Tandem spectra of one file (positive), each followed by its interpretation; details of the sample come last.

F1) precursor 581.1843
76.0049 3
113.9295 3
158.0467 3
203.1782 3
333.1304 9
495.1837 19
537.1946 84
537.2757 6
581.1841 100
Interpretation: Ion C25H34NaO14+, likely [M+Na]+ of C25H34O14; structure open. (p = 0.96). RT = 5.3 min.
Assigned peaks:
- 333.1304 C16H22NaO6+
- 495.1837 C22H32NaO11+
- 537.1946 C24H34NaO12+
- 581.1841 C25H34NaO14+ (precursor)

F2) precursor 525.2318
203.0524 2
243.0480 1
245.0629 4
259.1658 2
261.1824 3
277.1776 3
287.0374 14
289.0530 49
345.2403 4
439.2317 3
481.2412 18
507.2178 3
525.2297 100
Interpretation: Ion C24H38NaO11+, likely [M+Na]+ of C24H38O11; structure open. (p = 0.94). RT = 5.3 min.
Assigned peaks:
- 203.0524 C6H12NaO6+
- 245.0629 C8H14NaO7+
- 261.1824 C15H26NaO2+
- 277.1776 C15H26NaO3+
- 287.0374 C9H12NaO9+
- 289.0530 C9H14NaO9+
- 345.2403 C20H34NaO3+
- 439.2317 C21H36NaO8+
- 481.2412 C23H38NaO9+
- 525.2297 C24H38NaO11+ (precursor)

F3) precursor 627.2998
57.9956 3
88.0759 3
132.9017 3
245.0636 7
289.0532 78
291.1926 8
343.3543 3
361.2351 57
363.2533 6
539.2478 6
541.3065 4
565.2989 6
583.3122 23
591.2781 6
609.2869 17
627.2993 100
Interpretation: Ion C29H48NaO13+, likely [M+Na]+ of C29H48O13; structure open. (p = 0.97). RT = 5.3 min.
Assigned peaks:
- 245.0636 C8H14NaO7+
- 289.0532 C9H14NaO9+
- 291.1926 C16H28NaO3+
- 361.2351 C20H34NaO4+
- 363.2533 C22H35O4+
- 565.2989 C28H46NaO10+
- 609.2869 C29H46NaO12+
- 627.2993 C29H48NaO13+ (precursor)

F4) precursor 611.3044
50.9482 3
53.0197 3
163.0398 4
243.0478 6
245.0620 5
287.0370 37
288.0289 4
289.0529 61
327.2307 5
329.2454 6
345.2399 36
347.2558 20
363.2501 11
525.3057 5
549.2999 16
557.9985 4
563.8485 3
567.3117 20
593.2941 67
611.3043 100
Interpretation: Ion C29H48NaO12+, likely [M+Na]+ of C29H48O12; structure open. (p = 0.95). RT = 5.3 min.
Assigned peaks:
- 163.0398 C9H7O3+
- 243.0478 C8H12NaO7+
- 287.0370 C9H12NaO9+
- 289.0529 C9H14NaO9+
- 327.2307 C20H32NaO2+
- 329.2454 C20H34NaO2+
- 345.2399 C20H34NaO3+
- 347.2558 C20H36NaO3+
- 363.2501 C20H36NaO4+
- 593.2941 C29H46NaO11+
- 611.3043 C29H48NaO12+ (precursor)

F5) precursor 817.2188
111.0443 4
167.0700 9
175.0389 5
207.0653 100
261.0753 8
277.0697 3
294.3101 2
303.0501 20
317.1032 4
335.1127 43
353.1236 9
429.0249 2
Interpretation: Ion formula C38H41O20+; adduct and structure open. (p = 1.00). RT = 5.3 min.
Assigned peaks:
- 167.0700 C9H11O3+
- 175.0389 C10H7O3+
- 207.0653 C11H11O4+
- 261.0753 C14H13O5+
- 303.0501 C15H11O7+
- 317.1032 C17H17O6+
- 335.1127 C17H19O7+
- 353.1236 C17H21O8+

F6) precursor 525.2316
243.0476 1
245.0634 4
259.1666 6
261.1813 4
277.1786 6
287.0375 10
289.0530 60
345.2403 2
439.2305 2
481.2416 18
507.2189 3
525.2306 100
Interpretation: Ion C24H38NaO11+, likely [M+Na]+ of C24H38O11; structure open. (p = 0.95). RT = 5.3 min.
Assigned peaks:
- 245.0634 C8H14NaO7+
- 259.1666 C15H24NaO2+
- 277.1786 C15H26NaO3+
- 287.0375 C9H12NaO9+
- 289.0530 C9H14NaO9+
- 481.2416 C23H38NaO9+
- 507.2189 C24H36NaO10+
- 525.2306 C24H38NaO11+ (precursor)

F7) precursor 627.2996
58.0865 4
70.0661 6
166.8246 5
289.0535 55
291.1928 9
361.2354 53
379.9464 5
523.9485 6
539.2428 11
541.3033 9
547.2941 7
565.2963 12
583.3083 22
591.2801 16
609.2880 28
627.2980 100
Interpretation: Formula only (level 4): C33H40F2N4O6, [M+H]+. RT = 5.3 min.
Assigned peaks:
- 70.0661 C4H8N+
- 361.2354 C23H31F2O+
- 539.2428 C29H34FN3O6+•
- 541.3033 C29H41N4O6+
- 583.3083 C32H41F2N4O4+
- 591.2801 C33H37F2N4O4+
- 609.2880 C33H39F2N4O5+
- 627.2980 C33H41F2N4O6+ (precursor)

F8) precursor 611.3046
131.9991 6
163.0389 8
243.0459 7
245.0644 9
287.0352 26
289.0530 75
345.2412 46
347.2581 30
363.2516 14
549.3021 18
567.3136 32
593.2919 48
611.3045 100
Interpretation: Ion C29H48NaO12+, likely [M+Na]+ of C29H48O12; structure open. Likely class: Prenol lipids. (p = 0.96). RT = 5.3 min.
Assigned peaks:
- 163.0389 C9H7O3+
- 245.0644 C8H14NaO7+
- 289.0530 C9H14NaO9+
- 345.2412 C20H34NaO3+
- 347.2581 C22H35O3+
- 363.2516 C20H36NaO4+
- 549.3021 C28H46NaO9+
- 567.3136 C28H48NaO10+
- 593.2919 C29H46NaO11+
- 611.3045 C29H48NaO12+ (precursor)

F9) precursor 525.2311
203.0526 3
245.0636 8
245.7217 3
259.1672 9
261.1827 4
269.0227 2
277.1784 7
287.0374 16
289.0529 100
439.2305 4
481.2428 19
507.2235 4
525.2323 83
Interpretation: Ion C24H38NaO11+, likely [M+Na]+ of C24H38O11; structure open. (p = 0.95). RT = 5.3 min.
Assigned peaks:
- 245.0636 C8H14NaO7+
- 259.1672 C15H24NaO2+
- 277.1784 C15H26NaO3+
- 287.0374 C9H12NaO9+
- 289.0529 C9H14NaO9+
- 481.2428 C23H38NaO9+
- 525.2323 C24H38NaO11+ (precursor)

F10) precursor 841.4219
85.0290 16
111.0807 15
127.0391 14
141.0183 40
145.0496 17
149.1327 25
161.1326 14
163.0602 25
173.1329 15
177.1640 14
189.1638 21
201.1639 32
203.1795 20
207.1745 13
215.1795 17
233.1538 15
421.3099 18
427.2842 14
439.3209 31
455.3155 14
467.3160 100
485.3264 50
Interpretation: Ion C42H65O17+, likely [M+H]+ of C42H64O17; structure open. (p = 0.96). RT = 5.3 min.
Assigned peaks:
- 85.0290 C4H5O2+
- 111.0807 C7H11O+
- 127.0391 C6H7O3+
- 141.0183 C6H5O4+
- 145.0496 C6H9O4+
- 149.1327 C11H17+
- 161.1326 C12H17+
- 163.0602 C6H11O5+
- 173.1329 C13H17+
- 177.1640 C13H21+
- 189.1638 C14H21+
- 201.1639 C15H21+
- 203.1795 C15H23+
- 207.1745 C14H23O+
- 215.1795 C16H23+
- 233.1538 C15H21O2+
- 421.3099 C29H41O2+
- 427.2842 C27H39O4+
- 439.3209 C29H43O3+
- 455.3155 C29H43O4+
- 467.3160 C30H43O4+
- 485.3264 C30H45O5+

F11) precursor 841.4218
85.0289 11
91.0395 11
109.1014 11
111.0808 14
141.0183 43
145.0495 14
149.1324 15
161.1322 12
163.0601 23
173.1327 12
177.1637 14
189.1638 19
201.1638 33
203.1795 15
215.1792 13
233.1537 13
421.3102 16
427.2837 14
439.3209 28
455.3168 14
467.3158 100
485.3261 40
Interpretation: Ion C42H65O17+, likely [M+H]+ of C42H64O17; structure open. (p = 0.96). RT = 5.3 min.
Assigned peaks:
- 85.0289 C4H5O2+
- 91.0395 C3H7O3+
- 109.1014 C8H13+
- 111.0808 C7H11O+
- 141.0183 C6H5O4+
- 145.0495 C6H9O4+
- 149.1324 C11H17+
- 161.1322 C12H17+
- 163.0601 C6H11O5+
- 173.1327 C13H17+
- 177.1637 C13H21+
- 189.1638 C14H21+
- 201.1638 C15H21+
- 203.1795 C15H23+
- 215.1792 C16H23+
- 233.1537 C15H21O2+
- 421.3102 C29H41O2+
- 427.2837 C27H39O4+
- 439.3209 C29H43O3+
- 455.3168 C29H43O4+
- 467.3158 C30H43O4+
- 485.3261 C30H45O5+

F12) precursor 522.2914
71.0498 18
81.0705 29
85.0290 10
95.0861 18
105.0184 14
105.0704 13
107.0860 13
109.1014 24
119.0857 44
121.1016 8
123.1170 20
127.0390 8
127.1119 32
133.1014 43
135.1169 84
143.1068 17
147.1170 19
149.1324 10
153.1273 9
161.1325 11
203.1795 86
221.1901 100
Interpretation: Ion C24H44NO11+, likely [M+NH4]+ of C24H40O11; structure open. (p = 0.95). RT = 5.4 min.
Assigned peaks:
- 71.0498 C4H7O+
- 81.0705 C6H9+
- 85.0290 C4H5O2+
- 95.0861 C7H11+
- 105.0184 C3H5O4+
- 105.0704 C8H9+
- 107.0860 C8H11+
- 109.1014 C8H13+
- 119.0857 C9H11+
- 121.1016 C9H13+
- 123.1170 C9H15+
- 127.0390 C6H7O3+
- 127.1119 C8H15O+
- 133.1014 C10H13+
- 135.1169 C10H15+
- 143.1068 C8H15O2+
- 147.1170 C11H15+
- 149.1324 C11H17+
- 153.1273 C10H17O+
- 161.1325 C12H17+
- 203.1795 C15H23+
- 221.1901 C15H25O+

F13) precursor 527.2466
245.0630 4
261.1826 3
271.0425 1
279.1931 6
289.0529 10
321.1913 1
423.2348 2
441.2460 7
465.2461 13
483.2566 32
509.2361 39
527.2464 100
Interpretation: Ion C24H40NaO11+, likely [M+Na]+ of C24H40O11; structure open. (p = 0.74). RT = 5.4 min.
Assigned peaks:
- 245.0630 C8H14NaO7+
- 261.1826 C15H26NaO2+
- 279.1931 C15H28NaO3+
- 289.0529 C9H14NaO9+
- 423.2348 C21H36NaO7+
- 441.2460 C21H38NaO8+
- 465.2461 C23H38NaO8+
- 483.2566 C23H40NaO9+
- 509.2361 C24H38NaO10+
- 527.2464 C24H40NaO11+ (precursor)

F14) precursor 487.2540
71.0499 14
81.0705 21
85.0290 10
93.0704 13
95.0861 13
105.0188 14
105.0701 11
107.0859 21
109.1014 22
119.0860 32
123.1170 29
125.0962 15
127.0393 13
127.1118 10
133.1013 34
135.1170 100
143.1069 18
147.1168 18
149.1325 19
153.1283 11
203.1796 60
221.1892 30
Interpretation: Ion formula C24H39O10+; adduct and structure open. (p = 0.99). RT = 5.4 min.
Assigned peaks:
- 71.0499 C4H7O+
- 81.0705 C6H9+
- 85.0290 C4H5O2+
- 93.0704 C7H9+
- 95.0861 C7H11+
- 105.0188 C3H5O4+
- 105.0701 C8H9+
- 107.0859 C8H11+
- 109.1014 C8H13+
- 119.0860 C9H11+
- 123.1170 C9H15+
- 125.0962 C8H13O+
- 127.0393 C6H7O3+
- 127.1118 C8H15O+
- 133.1013 C10H13+
- 135.1170 C10H15+
- 143.1069 C8H15O2+
- 147.1168 C11H15+
- 149.1325 C11H17+
- 153.1283 C10H17O+
- 203.1796 C15H23+

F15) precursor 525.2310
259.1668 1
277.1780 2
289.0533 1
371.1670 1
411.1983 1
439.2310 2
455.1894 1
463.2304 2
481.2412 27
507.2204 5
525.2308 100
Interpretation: Ion C24H38NaO11+, likely [M+Na]+ of C24H38O11; structure open. (p = 0.90). RT = 5.4 min.
Assigned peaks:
- 277.1780 C15H26NaO3+
- 289.0533 C9H14NaO9+
- 371.1670 C16H28NaO8+
- 439.2310 C21H36NaO8+
- 463.2304 C23H36NaO8+
- 481.2412 C23H38NaO9+
- 507.2204 C24H36NaO10+
- 525.2308 C24H38NaO11+ (precursor)

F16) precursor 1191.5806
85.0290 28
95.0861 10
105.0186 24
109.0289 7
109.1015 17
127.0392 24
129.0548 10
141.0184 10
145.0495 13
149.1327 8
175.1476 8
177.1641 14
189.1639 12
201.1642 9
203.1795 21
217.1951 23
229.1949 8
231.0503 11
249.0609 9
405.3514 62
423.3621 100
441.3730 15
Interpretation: Ion formula C57H91O26+; adduct and structure open. Likely class: Prenol lipids. (p = 0.93). RT = 5.4 min.
Assigned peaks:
- 85.0290 C4H5O2+
- 95.0861 C7H11+
- 105.0186 C3H5O4+
- 109.0289 C6H5O2+
- 109.1015 C8H13+
- 127.0392 C6H7O3+
- 129.0548 C6H9O3+
- 141.0184 C6H5O4+
- 145.0495 C6H9O4+
- 149.1327 C11H17+
- 175.1476 C13H19+
- 177.1641 C13H21+
- 189.1639 C14H21+
- 201.1642 C15H21+
- 203.1795 C15H23+
- 217.1951 C16H25+
- 229.1949 C17H25+
- 231.0503 C9H11O7+
- 249.0609 C9H13O8+
- 405.3514 C30H45+
- 423.3621 C30H47O+
- 441.3730 C30H49O2+

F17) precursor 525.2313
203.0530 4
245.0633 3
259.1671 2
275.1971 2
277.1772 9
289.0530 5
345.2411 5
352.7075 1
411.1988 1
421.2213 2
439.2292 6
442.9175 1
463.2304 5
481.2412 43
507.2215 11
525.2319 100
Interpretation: Ion C24H38NaO11+, likely [M+Na]+ of C24H38O11; structure open. (p = 0.92). RT = 5.4 min.
Assigned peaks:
- 203.0530 C6H12NaO6+
- 245.0633 C8H14NaO7+
- 259.1671 C15H24NaO2+
- 277.1772 C15H26NaO3+
- 289.0530 C9H14NaO9+
- 345.2411 C20H34NaO3+
- 439.2292 C21H36NaO8+
- 463.2304 C23H36NaO8+
- 481.2412 C23H38NaO9+
- 507.2215 C24H36NaO10+
- 525.2319 C24H38NaO11+ (precursor)

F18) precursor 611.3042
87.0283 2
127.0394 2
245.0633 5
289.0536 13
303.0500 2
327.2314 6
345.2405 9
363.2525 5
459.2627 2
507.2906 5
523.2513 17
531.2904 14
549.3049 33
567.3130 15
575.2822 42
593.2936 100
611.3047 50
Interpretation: Ion C29H48NaO12+, likely [M+Na]+ of C29H48O12; structure open. (p = 0.96). RT = 5.5 min.
Assigned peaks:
- 245.0633 C8H14NaO7+
- 289.0536 C9H14NaO9+
- 327.2314 C22H31O2+
- 345.2405 C20H34NaO3+
- 523.2513 C25H40NaO10+
- 549.3049 C28H46NaO9+
- 567.3130 C28H48NaO10+
- 593.2936 C29H46NaO11+
- 611.3047 C29H48NaO12+ (precursor)

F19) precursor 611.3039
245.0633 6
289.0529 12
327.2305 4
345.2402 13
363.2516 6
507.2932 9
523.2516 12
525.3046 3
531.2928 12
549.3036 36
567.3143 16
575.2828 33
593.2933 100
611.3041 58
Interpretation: Ion C29H48NaO12+, likely [M+Na]+ of C29H48O12; structure open. Likely class: Prenol lipids. (p = 0.96). RT = 5.5 min.
Assigned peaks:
- 245.0633 C8H14NaO7+
- 289.0529 C9H14NaO9+
- 327.2305 C20H32NaO2+
- 345.2402 C20H34NaO3+
- 363.2516 C20H36NaO4+
- 507.2932 C26H44NaO8+
- 523.2516 C25H40NaO10+
- 531.2928 C28H44NaO8+
- 549.3036 C28H46NaO9+
- 567.3143 C28H48NaO10+
- 593.2933 C29H46NaO11+
- 611.3041 C29H48NaO12+ (precursor)

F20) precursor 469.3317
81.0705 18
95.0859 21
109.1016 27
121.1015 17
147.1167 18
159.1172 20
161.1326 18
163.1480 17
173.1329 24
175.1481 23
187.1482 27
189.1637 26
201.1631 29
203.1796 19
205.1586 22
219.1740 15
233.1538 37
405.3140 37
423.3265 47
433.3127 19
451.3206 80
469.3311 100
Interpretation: Ion formula C30H45O4+; adduct and structure open. Likely class: Prenol lipids. Possibly formed in the source. (p = 1.00). RT = 5.5 min.
Assigned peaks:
- 81.0705 C6H9+
- 95.0859 C7H11+
- 109.1016 C8H13+
- 121.1015 C9H13+
- 147.1167 C11H15+
- 159.1172 C12H15+
- 161.1326 C12H17+
- 163.1480 C12H19+
- 173.1329 C13H17+
- 175.1481 C13H19+
- 187.1482 C14H19+
- 189.1637 C14H21+
- 201.1631 C15H21+
- 203.1796 C15H23+
- 205.1586 C14H21O+
- 219.1740 C15H23O+
- 233.1538 C15H21O2+
- 423.3265 C29H43O2+
- 451.3206 C30H43O3+
- 469.3311 C30H45O4+ (precursor)

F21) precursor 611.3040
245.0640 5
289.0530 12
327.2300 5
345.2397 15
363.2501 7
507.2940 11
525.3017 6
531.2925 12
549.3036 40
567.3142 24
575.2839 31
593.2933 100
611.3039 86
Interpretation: Ion C29H48NaO12+, likely [M+Na]+ of C29H48O12; structure open. (p = 0.96). RT = 5.5 min.
Assigned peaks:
- 245.0640 C8H14NaO7+
- 289.0530 C9H14NaO9+
- 327.2300 C20H32NaO2+
- 345.2397 C20H34NaO3+
- 363.2501 C20H36NaO4+
- 531.2925 C28H44NaO8+
- 549.3036 C28H46NaO9+
- 567.3142 C28H48NaO10+
- 593.2933 C29H46NaO11+
- 611.3039 C29H48NaO12+ (precursor)

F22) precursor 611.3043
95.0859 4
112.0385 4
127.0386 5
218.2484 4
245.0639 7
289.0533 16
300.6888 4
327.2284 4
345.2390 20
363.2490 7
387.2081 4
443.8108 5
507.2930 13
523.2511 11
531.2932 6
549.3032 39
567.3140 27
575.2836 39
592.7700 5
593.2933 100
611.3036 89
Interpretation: Ion C29H48NaO12+, likely [M+Na]+ of C29H48O12; structure open. Likely class: Prenol lipids. (p = 0.96). RT = 5.5 min.
Assigned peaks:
- 95.0859 C7H11+
- 127.0386 C6H7O3+
- 245.0639 C8H14NaO7+
- 289.0533 C9H14NaO9+
- 507.2930 C26H44NaO8+
- 523.2511 C25H40NaO10+
- 531.2932 C28H44NaO8+
- 549.3032 C28H46NaO9+
- 567.3140 C28H48NaO10+
- 593.2933 C29H46NaO11+
- 611.3036 C29H48NaO12+ (precursor)

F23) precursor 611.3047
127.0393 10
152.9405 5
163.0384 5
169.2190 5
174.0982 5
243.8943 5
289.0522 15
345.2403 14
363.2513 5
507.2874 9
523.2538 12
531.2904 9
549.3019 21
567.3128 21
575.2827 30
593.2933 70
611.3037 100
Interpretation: Ion C29H48NaO12+, likely [M+Na]+ of C29H48O12; structure open. Likely class: Prenol lipids. (p = 0.95). RT = 5.5 min.
Assigned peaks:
- 127.0393 C6H7O3+
- 163.0384 C9H7O3+
- 345.2403 C20H34NaO3+
- 363.2513 C20H36NaO4+
- 567.3128 C28H48NaO10+
- 593.2933 C29H46NaO11+
- 611.3037 C29H48NaO12+ (precursor)

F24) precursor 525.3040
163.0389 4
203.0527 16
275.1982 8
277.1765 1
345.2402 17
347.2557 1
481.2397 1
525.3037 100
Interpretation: Ion C26H46NaO9+, likely [M+Na]+ of C26H46O9; structure open. (p = 0.99). RT = 5.6 min.
Assigned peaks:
- 163.0389 C9H7O3+
- 203.0527 C6H12NaO6+
- 275.1982 C16H28NaO2+
- 345.2402 C20H34NaO3+
- 347.2557 C20H36NaO3+
- 481.2397 C23H38NaO9+
- 525.3037 C26H46NaO9+ (precursor)

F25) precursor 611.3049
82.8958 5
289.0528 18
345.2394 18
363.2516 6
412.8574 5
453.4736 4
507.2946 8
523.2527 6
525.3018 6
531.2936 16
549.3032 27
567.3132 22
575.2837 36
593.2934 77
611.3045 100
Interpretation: Ion C29H48NaO12+, likely [M+Na]+ of C29H48O12; structure open. Likely class: Prenol lipids. (p = 0.96). RT = 5.6 min.
Assigned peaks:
- 289.0528 C9H14NaO9+
- 345.2394 C20H34NaO3+
- 363.2516 C20H36NaO4+
- 531.2936 C28H44NaO8+
- 549.3032 C28H46NaO9+
- 567.3132 C28H48NaO10+
- 593.2934 C29H46NaO11+
- 611.3045 C29H48NaO12+ (precursor)

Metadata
Source given for the study: Viridiplantae
Acquired on: Orbitrap Fusion
Study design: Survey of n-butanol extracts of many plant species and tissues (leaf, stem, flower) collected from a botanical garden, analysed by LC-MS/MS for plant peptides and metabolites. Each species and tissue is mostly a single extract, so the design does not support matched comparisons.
Setting: botanical garden, adult live plants
Project: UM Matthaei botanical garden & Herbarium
